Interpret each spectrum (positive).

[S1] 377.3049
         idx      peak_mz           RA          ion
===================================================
           1      62.0737           17
           2      69.0702           21      C5H9+
           3      71.0858           16     C5H11+
           4      81.0701           21      C6H9+
           5      85.0648          100     C5H9O+
           6      90.9767           23
           7      91.8891           34
           8      95.0854           19     C7H11+
           9      97.0649           25     C6H9O+
          10     107.0858           23     C8H11+
          11     109.1013           23     C8H13+
          12     121.1014           37     C9H13+
          13     135.1171           32    C10H15+
          14     149.1370           18
          15     199.7776           18
          16     215.1796           42    C16H23+
          17     225.9135           19
          18     271.7745           16
          19     341.2840           90 C24H37O+ (2 H2O lost)
          20     342.2873           37
          21     359.2948           34 C24H39O2+ (H2O lost)
          22     377.3059           29 C24H41O3+ precursor
Annotation: Ion formula C24H41O3+; adduct and structure open. Retention time: 4.8 min.

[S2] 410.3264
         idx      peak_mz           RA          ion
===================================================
           1      81.0700           10      C6H9+
           2      95.0855            7     C7H11+
           3     107.0856            6     C8H11+
           4     109.1013            6     C8H13+
           5     121.1014            8     C9H13+
           6     135.1171           11    C10H15+
           7     147.1171            7    C11H15+
           8     149.1327            8    C11H17+
           9     161.1325            8    C12H17+
          10     163.1482            6    C12H19+
          11     175.1484            8    C13H19+
          12     189.1641            6    C14H21+
          13     195.1385            6  C12H19O2+
          14     215.1796           11    C16H23+
          15     221.1537            7  C14H21O2+
          16     229.1952            6
          17     243.2107            7
          18     247.1693            7
          19     321.2578            7 C24H33+ (H11NO4 lost)
          20     339.2683           12 C24H35O+ (H9NO3 lost)
          21     357.2789          100 C24H37O2+ (2 H2O + NH3 lost)
          22     358.2823           28
Annotation: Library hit: Deoxycholic acid; C24H40O4; [M+NH4]+; CC(CCC(=O)O)C1CCC2C3CCC4CC(O)CCC4(C)C3CC(O)C12C. Could also be ChenoDeoxyCholic acid (CC(CCC(=O)O)C1CCC2C3C(O)CC4CC(O)CCC4(C)C3CCC12C). Retention time: 4.9 min.

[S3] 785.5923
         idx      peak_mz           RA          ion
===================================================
           1      81.0700            8      C6H9+
           2      95.0855            7     C7H11+
           3     107.0856            5     C8H11+
           4     109.1013            5     C8H13+
           5     121.1014            6     C9H13+
           6     135.1171            9    C10H15+
           7     147.1171            6    C11H15+
           8     149.1326            7    C11H17+
           9     161.1325            7    C12H17+
          10     163.1480            4    C12H19+
          11     175.1483            7    C13H19+
          12     189.1641            4    C14H21+
          13     195.1384            7  C12H19O2+
          14     215.1795           10    C16H23+
          15     221.1536            7  C14H21O2+
          16     229.1951            5    C17H25+
          17     243.2107            6    C18H27+
          18     247.1692            6  C16H23O2+
          19     321.2575            6    C24H33+
          20     339.2682           13   C24H35O+
          21     357.2788          100  C24H37O2+
          22     358.2821           26
Annotation: Ion formula C48H81O8+; adduct and structure open. Retention time: 4.9 min.
Chance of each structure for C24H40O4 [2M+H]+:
Deoxycholic acid, CC(CCC(=O)O)C1CCC2C3CCC4CC(O)CCC4(C)C3CC(O)C12C: 0.30
ChenoDeoxyCholic acid, CC(CCC(=O)O)C1CCC2C3C(O)CC4CC(O)CCC4(C)C3CCC12C: 0.13
Hyodeoxycholic acid, CC(CCC(=O)O)C1CCC2C3CC(O)C4CC(O)CCC4(C)C3CCC12C: 0.05
CC(CCC(=O)O)C1CCC2C3CCC4CC(O)CCC4(C)C3C(O)CC12C: 0.04
1beta,3alpha-Dihydroxy-5beta-cholan-24-oic Acid, CC(CCC(=O)O)C1CCC2C3CCC4CC(O)CC(O)C4(C)C3CCC12C: 0.03
none of these: 0.45

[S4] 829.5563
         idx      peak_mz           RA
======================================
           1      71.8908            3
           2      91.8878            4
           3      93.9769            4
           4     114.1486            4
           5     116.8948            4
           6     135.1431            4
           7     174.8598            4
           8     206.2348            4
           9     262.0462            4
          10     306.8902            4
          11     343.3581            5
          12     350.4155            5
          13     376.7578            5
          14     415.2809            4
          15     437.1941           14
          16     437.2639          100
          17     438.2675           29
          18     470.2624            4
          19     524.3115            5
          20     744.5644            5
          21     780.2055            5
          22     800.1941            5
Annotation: Unassigned. Retention time: 5.0 min.

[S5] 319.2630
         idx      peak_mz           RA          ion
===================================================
           1      67.0546           72      C5H7+
           2      69.0703           25      C5H9+
           3      79.0544           22      C6H7+
           4      81.0701          100      C6H9+
           5      87.0442           26    C4H7O2+
           6      91.0542           32      C7H7+
           7      93.0700           46      C7H9+
           8      95.0491           26     C6H7O+
           9      95.0856           95     C7H11+
          10     105.0700           22      C8H9+
          11     107.0857           32     C8H11+
          12     109.1014           61     C8H13+
          13     113.0599           59    C6H9O2+
          14     119.0856           36     C9H11+
          15     121.1013           61     C9H13+
          16     123.1171           30     C9H15+
          17     131.0858           24    C10H11+
          18     133.1016           25    C10H13+
          19     135.1172           31    C10H15+
          20     145.1015           27    C11H13+
          21     245.2266           24 C18H29+ (C3H6O2 lost)
          22     301.2531           41 C21H33O+ (H2O lost)
Annotation: Ion formula C21H35O2+; adduct and structure open. Retention time: 5.0 min.

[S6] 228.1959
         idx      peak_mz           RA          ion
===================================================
           1      55.0547           17      C4H7+
           2      67.0546           23      C5H7+
           3      69.0701           25      C5H9+
           4      81.0701           37      C6H9+
           5      83.0856           40     C6H11+
           6      90.9767           16
           7      93.0700           10      C7H9+
           8      95.0856          100     C7H11+
           9      97.1012           28     C7H13+
          10     107.0856           14     C8H11+
          11     109.1013           58     C8H13+
          12     119.0858           16     C9H11+
          13     121.1014           10     C9H13+
          14     133.1015           27 C10H13+ (C3H13NO2 lost)
          15     137.0965           11
          16     147.1169           13 C11H15+ (C2H11NO2 lost)
          17     149.1325           12 C11H17+ (C2H9NO2 lost)
          18     151.1479           11 C11H19+ (C2H7NO2 lost)
          19     175.1483           55 C13H19+ (2 H2O + NH3 lost)
          20     193.1592           24 C13H21O+ (H2O + NH3 lost)
          21     212.1649           11 C12H22NO2+ (CH4 lost)
          22     228.1958           12 C13H26NO2+ precursor
Annotation: Ion formula C13H26NO2+; adduct and structure open. Retention time: 5.0 min.

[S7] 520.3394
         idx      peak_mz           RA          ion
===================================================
           1      60.0812            6    C3H10N+
           2      81.0702            3
           3      86.0965           19    C5H12N+
           4      95.0857            2
           5     104.1071           90   C5H14NO+
           6     105.1105            5
           7     125.0001            8   C2H6O4P+
           8     184.0737          100 C5H15NO4P+
           9     185.0771            4
          10     520.3397            4 C26H51NO7P+ precursor
Annotation: LPC 18:2, C26H50NO7P, [M+H]+; lysophosphatidylcholine by its class-specific fragments. The chain is known only by its carbons and double bonds. Retention time: 5.1 min.

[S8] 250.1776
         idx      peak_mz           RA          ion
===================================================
           1      59.0496           11     C3H7O+
           2      67.0545            6      C5H7+
           3      69.0702            7      C5H9+
           4      71.0858            7     C5H11+
           5      81.0699            9      C6H9+
           6      82.0491            5
           7      84.0448            5    C4H6NO+
           8      89.0597            7
           9      91.8878            8
          10      91.8902            8
          11     121.0654            6     C8H9O+
          12     123.1169            5     C9H15+
          13     133.1015            7    C10H13+
          14     145.0500            6
          15     159.1167            6 C12H15+ (CH10NNaO2 lost)
          16     210.0561            6
          17     223.2175            6
          18     250.1778          100 C13H25NNaO2+ precursor
Annotation: Ion formula C13H25NNaO2+; adduct and structure open. Another ion of the same compound would help confirm this. Retention time: 5.1 min.

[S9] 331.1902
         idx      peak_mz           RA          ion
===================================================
           1      69.0703            6
           2      81.0701            6
           3      95.0856            6
           4     109.1014            5
           5     128.9536            6
           6     149.0599           36
           7     191.1070           17  C12H15O2+
           8     197.0968            6   C14H13O+
           9     205.1227            6  C13H17O2+
          10     215.1065           22  C14H15O2+
          11     217.1223            5  C14H17O2+
          12     225.1273           13   C16H17O+
          13     229.1224            6  C15H17O2+
          14     243.1382           15 C16H19O2+ (C4H8O2 lost)
          15     267.1742           42 C19H23O+ (CH2O2 + H2O lost)
          16     268.1779            7
          17     285.1849          100 C19H25O2+ (CH2O2 lost)
          18     286.1884           19
          19     289.1441            7 C17H21O4+ (C3H6 lost)
          20     295.2266            9
          21     303.1954           11 C19H27O3+ (CO lost)
          22     331.1901           23 C20H27O4+ precursor
Annotation: C20H26O4, [M+H]+: carnosol or an isomer (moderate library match). CC(C)c1cc2c(c(O)c1O)C13CCCC(C)(C)C1CC2OC3=O. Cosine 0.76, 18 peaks. Retention time: 5.1 min.

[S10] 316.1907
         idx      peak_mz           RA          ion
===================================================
           1      67.0546            3
           2      69.0702            7
           3      71.0858            3
           4      81.0700            4      C6H9+
           5      84.0809            7    C5H10N+
           6      86.0965           97    C5H12N+
           7      87.0999            5
           8     112.0758           21   C6H10NO+
           9     121.1013            2
          10     135.0443          100    C8H7O2+
          11     136.0476            8
          12     149.0599            4
          13     154.1230            2
          14     168.1382            4
          15     183.0809            3
          16     187.0756            6  C12H11O2+
          17     194.1544           11  C12H20NO+
          18     201.0914            4
          19     213.0913           11  C14H13O2+
          20     214.0948            2
          21     231.1015           10 C14H15O3+ (C5H11N lost)
          22     316.1907           54 C19H26NO3+ precursor
Annotation: C19H25NO3, [M+H]+: piperettine or an isomer (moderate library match). O=C(CCCCC=Cc1ccc2c(c1)OCO2)N1CCCCC1. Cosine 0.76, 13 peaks. Retention time: 5.1 min.

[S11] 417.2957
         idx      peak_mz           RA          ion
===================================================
           1      60.0448           14    C2H6NO+
           2      69.0702            6      C5H9+
           3      71.0858            5     C5H11+
           4      81.0700           10      C6H9+
           5      83.0856            5     C6H11+
           6      90.9766            6
           7      95.0855            5     C7H11+
           8      97.1013            6     C7H13+
           9     106.0500           51   C3H8NO3+
          10     116.0343           15   C4H6NO3+
          11     119.0857            7     C9H11+
          12     135.1171            6    C10H15+
          13     145.0610          100  C5H9N2O3+
          14     146.0644            8
          15     149.0960            6   C10H13O+
          16     237.2215           24   C16H29O+
          17     266.2484           11  C17H32NO+
          18     284.2583            8 C17H34NO2+
          19     312.2533           18 C18H34NO3+
          20     313.2562            5
          21     381.2751           10 C21H37N2O4+ (2 H2O lost)
          22     399.2858           11 C21H39N2O5+ (H2O lost)
Annotation: Ion C21H41N2O6+, likely [M+H]+ of C21H40N2O6; structure open. Retention time: 5.2 min.
Chance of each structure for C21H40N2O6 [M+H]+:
CCCCCCCCCCCCCC(O)CC(=O)NCC(=O)NC(CO)C(=O)O (in silico): 0.15
CC(C)CCCCCCCCCCC(O)CC(=O)NCC(=O)NC(CO)C(=O)O (in silico): 0.06
none of these: 0.79

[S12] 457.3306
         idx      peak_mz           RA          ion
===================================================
           1      81.0701           16      C6H9+
           2      95.0855           30     C7H11+
           3      97.0649           23     C6H9O+
           4     105.0699           24      C8H9+
           5     107.0856           23     C8H11+
           6     109.1013           25     C8H13+
           7     119.0857           40     C9H11+
           8     121.1013           32     C9H13+
           9     133.1013           26    C10H13+
          10     135.1171           26    C10H15+
          11     145.1017           19    C11H13+
          12     147.1171           44    C11H15+
          13     149.0964           20   C10H13O+
          14     159.1171           18    C12H15+
          15     161.1325           34    C12H17+
          16     163.1481           25    C12H19+
          17     173.1323           27    C13H17+
          18     187.1480           12    C14H19+
          19     189.1277           43   C13H17O+
          20     191.1433          100
          21     201.1278           43   C14H17O+
          22     457.3312           14 C29H45O4+ precursor
Annotation: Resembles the [M+H]+ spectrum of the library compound (CC(C(O)C=CC(C)(C)O)C1CCC2(C)C3C(=O)C=C4C(CCC(O)C4(C)C)C3(C)CCC12C, m/z 473.3625); the precursor differs by -CH4. (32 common, 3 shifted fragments) That gives C29H44O4 ([M+H]+). The scaffold is a hypothesis. Retention time: 5.2 min.

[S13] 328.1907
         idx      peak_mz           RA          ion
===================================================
           1      57.0703           13      C4H9+
           2      68.0624            6
           3      74.0968            4    C4H12N+
           4      79.0543            4
           5      81.0700            5      C6H9+
           6      90.9766            5
           7      95.0855            3
           8     103.0543           12      C8H7+
           9     107.0856            8     C8H11+
          10     123.0417            3
          11     131.0494          100     C9H7O+
          12     132.0527           11
          13     133.0651            3
          14     135.0444            8    C8H7O2+
          15     161.0597           55   C10H9O2+
          16     162.0634            7
          17     167.1304           18
          18     220.9353            3
          19     227.1062            5  C15H15O2+
          20     229.1226            5 C15H17O2+ (C5H9NO lost)
          21     295.2266            5
          22     328.1906           24 C20H26NO3+ precursor
Annotation: Ion formula C20H26NO3+; adduct and structure open. Retention time: 5.2 min.

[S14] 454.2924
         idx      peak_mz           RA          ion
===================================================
           1      57.0704           15      C4H9+
           2      62.0604           33    C2H8NO+
           3      69.0703           11      C5H9+
           4      71.0859           10     C5H11+
           5      81.0702           16      C6H9+
           6      85.1014            8     C6H13+
           7      91.8880           10
           8      95.0857           21     C7H11+
           9     107.0856            7     C8H11+
          10     109.1014           16     C8H13+
          11     121.1015            7     C9H13+
          12     123.1172           12     C9H15+
          13     135.1172            8    C10H15+
          14     145.1013            9    C11H13+
          15     147.1172            6    C11H15+
          16     155.0107           14   C3H8O5P+
          17     177.9413            6
          18     282.2797           11  C18H36NO+
          19     299.2605            7
          20     313.2738          100  C19H37O3+
          21     314.2774           20
          22     379.1617            6
Annotation: Fragments are those of a lysophosphatidylethanolamine. Mass fits LPE 16:0, C21H44NO7P, as [M+H]+. The spectrum gives chain length, not branching or attachment site. Retention time: 5.2 min.

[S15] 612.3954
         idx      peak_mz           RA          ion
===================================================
           1      57.0703           10      C4H9+
           2      67.0547            6      C5H7+
           3      69.0702           10      C5H9+
           4      71.0858           11     C5H11+
           5      81.0336           70     C5H5O+
           6      81.0700           20      C6H9+
           7      83.0857           22     C6H11+
           8      85.0285           10    C4H5O2+
           9      85.1014            5     C6H13+
          10      95.0855           29     C7H11+
          11      97.1013           26     C7H13+
          12      99.0441           10    C5H7O2+
          13     109.0285          100    C6H5O2+
          14     109.1012           17     C8H13+
          15     110.0320            6
          16     111.1170            9     C8H15+
          17     123.1171           12     C9H15+
          18     127.0391           11    C6H7O3+
          19     137.1331            6    C10H17+
          20     163.0605            6   C6H11O5+
          21     397.2954            6
          22     415.3044           11  C23H43O6+
Annotation: Ion C29H58NO12+, likely [M+NH4]+ of C29H54O12; structure open. Retention time: 5.3 min.

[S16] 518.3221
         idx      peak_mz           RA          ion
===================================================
           1      86.0965           14    C5H12N+
           2      95.0857            3     C7H11+
           3     104.1070          100   C5H14NO+
           4     105.1106            6
           5     146.9820           11 C2H5NaO4P+
           6     313.2742            7  C19H37O3+
           7     459.2481           18 C21H41NaO7P+ (C3H9N lost)
           8     460.2522            4
           9     518.3228            3 C24H50NNaO7P+ precursor
Annotation: C24H50NO7P, seen as [M+Na]+: LPC 16:0. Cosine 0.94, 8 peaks. Retention time: 5.3 min.

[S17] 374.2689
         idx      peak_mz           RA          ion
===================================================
           1      57.0703            5      C4H9+
           2      67.0545            8      C5H7+
           3      72.0810            8    C4H10N+
           4      74.0966            8    C4H12N+
           5      81.0336            6     C5H5O+
           6      81.0700           10      C6H9+
           7      90.9765           14
           8      91.8892            4
           9      95.0856            8     C7H11+
          10     107.0492           13     C7H7O+
          11     107.0857            5     C8H11+
          12     121.1012            5     C9H13+
          13     123.0442          100    C7H7O2+
          14     124.0476           10
          15     135.0442            4    C8H7O2+
          16     149.0599           21    C9H9O2+
          17     149.0961           10   C10H13O+
          18     163.0754           24  C10H11O2+
          19     301.1800           20 C19H25O3+ (C4H11N lost)
          20     302.1830            6
          21     330.2058            8 C20H28NO3+ (C3H8 lost)
          22     374.2687           93 C23H36NO3+ precursor
Annotation: Ion formula C23H36NO3+; adduct and structure open. Retention time: 5.3 min.

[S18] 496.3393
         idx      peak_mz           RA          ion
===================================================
           1      60.0812            6    C3H10N+
           2      81.0700            3
           3      86.0965           21    C5H12N+
           4      95.0855            2
           5     104.1070          100   C5H14NO+
           6     105.1105            5
           7     125.0000            8   C2H6O4P+
           8     165.0912            6  C10H13O2+
           9     184.0737          100 C5H15NO4P+
          10     185.0770            6
          11     313.2731            3
          12     478.3293            3
          13     496.3440            9 C24H51NO7P+ precursor
Annotation: Lipid: LPC 16:0 (C24H50NO7P, [M+H]+). Retention time: 5.3 min.

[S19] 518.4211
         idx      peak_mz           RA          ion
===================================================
           1      69.0702           30      C5H9+
           2      81.0700           23      C6H9+
           3      95.0855           36     C7H11+
           4     107.0855           17     C8H11+
           5     109.1013           76     C8H13+
           6     119.0857           18     C9H11+
           7     121.1013           27     C9H13+
           8     123.1169           42     C9H15+
           9     133.1014           17    C10H13+
          10     135.1170           30    C10H15+
          11     137.1328           18    C10H17+
          12     149.1327           14    C11H17+
          13     159.1167           14    C12H15+
          14     163.0752           12  C10H11O2+
          15     163.1481           13    C12H19+
          16     175.1482           15    C13H19+
          17     187.1484           16    C14H19+
          18     191.1797           13    C14H23+
          19     369.2787           43
          20     370.2823           14
          21     455.3517          100 C30H47O3+ (C2H9NO lost)
          22     456.3551           35
Annotation: Ion C32H56NO4+, likely [M+NH4]+ of C32H52O4; structure open. Retention time: 5.4 min.

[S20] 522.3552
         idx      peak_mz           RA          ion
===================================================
           1      60.0812            6    C3H10N+
           2      81.0701            2
           3      86.0965           19    C5H12N+
           4     104.1070           91   C5H14NO+
           5     105.1105            5
           6     125.0000            6   C2H6O4P+
           7     165.0909            5  C10H13O2+
           8     184.0737          100 C5H15NO4P+
           9     185.0771            5
          10     504.3442            2
          11     522.3578            4 C26H53NO7P+ precursor
Annotation: Fragments are those of a lysophosphatidylcholine. Mass fits LPC 18:1, C26H52NO7P, as [M+H]+. The chain is known only by its carbons and double bonds. Retention time: 5.4 min.

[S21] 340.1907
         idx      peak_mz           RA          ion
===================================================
           1      69.0702           10      C5H9+
           2      84.0809           10    C5H10N+
           3      85.0887            3
           4      86.0965           14    C5H12N+
           5      90.9766            6
           6     103.0543            5      C8H7+
           7     112.0758           96   C6H10NO+
           8     113.0790            6
           9     131.0494           53     C9H7O+
          10     132.0526            5
          11     135.0443            6    C8H7O2+
          12     138.0917           12   C8H12NO+
          13     161.0597           32   C10H9O2+
          14     162.0630            4
          15     164.1072           11  C10H14NO+
          16     178.1230            3
          17     179.1307           47 C11H17NO+•
          18     180.1341            6
          19     227.1065            8  C15H15O2+
          20     255.1011            5 C16H15O3+ (C5H11N lost)
          21     322.2739            3
          22     340.1907          100 C21H26NO3+ precursor
Annotation: Ion formula C21H26NO3+; adduct and structure open. Retention time: 5.4 min.

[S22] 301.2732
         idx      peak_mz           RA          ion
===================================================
           1      55.0547           13      C4H7+
           2      57.0340           76     C3H5O+
           3      57.0703           18      C4H9+
           4      67.0546           13      C5H7+
           5      69.0702           23      C5H9+
           6      71.0859           12     C5H11+
           7      75.0443          100    C3H7O2+
           8      81.0701           29      C6H9+
           9      83.0856           29     C6H11+
          10      90.9765           15
          11      95.0856           19     C7H11+
          12      97.1012           22     C7H13+
          13     107.0856            9     C8H11+
          14     109.1015           16     C8H13+
          15     111.1171           14     C8H15+
          16     121.1015           17     C9H13+
          17     123.1172            8     C9H15+
          18     135.1171           10    C10H15+
          19     147.1171            9    C11H15+
          20     149.0964            9
          21     149.1323            8    C11H17+
          22     282.2789           22
Annotation: Ion C18H37O3+, likely [M+H]+ of C18H36O3; structure open. Retention time: 5.4 min.

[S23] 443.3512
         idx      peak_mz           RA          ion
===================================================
           1      69.0703           10      C5H9+
           2      74.0603            7
           3      81.0700           19      C6H9+
           4      83.0858            5     C6H11+
           5      90.9767           20
           6      95.0855           20     C7H11+
           7     107.0856            6     C8H11+
           8     109.1016            8     C8H13+
           9     119.0857            7     C9H11+
          10     121.1016            9     C9H13+
          11     123.1171            7     C9H15+
          12     135.1172            6    C10H15+
          13     137.0964            5    C9H13O+
          14     137.1330            7    C10H17+
          15     147.1171            5    C11H15+
          16     149.0963           47   C10H13O+
          17     151.0757            4   C9H11O2+
          18     165.0911          100  C10H13O2+
          19     166.0950            9
          20     175.1124            8   C12H15O+
          21     189.1280           10   C13H17O+
          22     231.1386            6  C15H19O2+
Annotation: Ion formula C29H47O3+; adduct and structure open. Retention time: 5.5 min.
Chance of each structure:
CC(C)=CCCC(C)=CCCC(C)=CCCC(C)(O)CCc1c(C)c(O)c(C)c(C)c1O as [M+H]+: 0.14
CC(C)=CCCC(C)=CCCC(C)=CCCC(C)(O)CCc1c(C)c(C)c(O)c(O)c1C as [M+H]+: 0.11
13'-carboxy-alpha-tocopherol, Cc1c(C)c2c(c(C)c1O)CCC(C)(CCCC(C)CCCC(C)CCCC(C)C(=O)O)O2 as [M+H-H2O]+: 0.07
CCC(C)=CCCC(C)=CCCC(C)=CCC(C)(O)CCc1c(C)c(O)c(C)c(C)c1O as [M+H]+: 0.05
none of these: 0.63

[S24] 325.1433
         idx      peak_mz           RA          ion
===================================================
           1      53.0185            4
           2      55.0547            5      C4H7+
           3      57.0704            7      C4H9+
           4      67.0545            4
           5      69.0702            8      C5H9+
           6      71.0858            6     C5H11+
           7      81.0700            5      C6H9+
           8      83.0857            6     C6H11+
           9      84.0174            4
          10      95.0494            5     C6H7O+
          11      95.0855            8     C7H11+
          12      97.0649            5     C6H9O+
          13     109.1013            7     C8H13+
          14     133.1013            6    C10H13+
          15     147.1181            5
          16     165.0697            5     C13H9+
          17     179.0858          100    C14H11+
          18     180.0890           21
          19     205.0652           17    C15H9O+
          20     207.1172           25    C16H15+
          21     208.1206            7
          22     308.2950            9
Annotation: Ion C20H21O4+, likely [M+H]+ of C20H20O4; structure open. Retention time: 5.5 min.

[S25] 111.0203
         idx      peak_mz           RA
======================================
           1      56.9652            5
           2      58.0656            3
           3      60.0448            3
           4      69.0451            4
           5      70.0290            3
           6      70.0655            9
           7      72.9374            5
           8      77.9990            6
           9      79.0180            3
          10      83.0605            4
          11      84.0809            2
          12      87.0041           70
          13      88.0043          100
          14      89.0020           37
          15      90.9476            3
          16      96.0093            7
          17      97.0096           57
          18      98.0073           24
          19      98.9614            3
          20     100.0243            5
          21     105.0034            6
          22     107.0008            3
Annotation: No annotation. Retention time: 5.5 min.
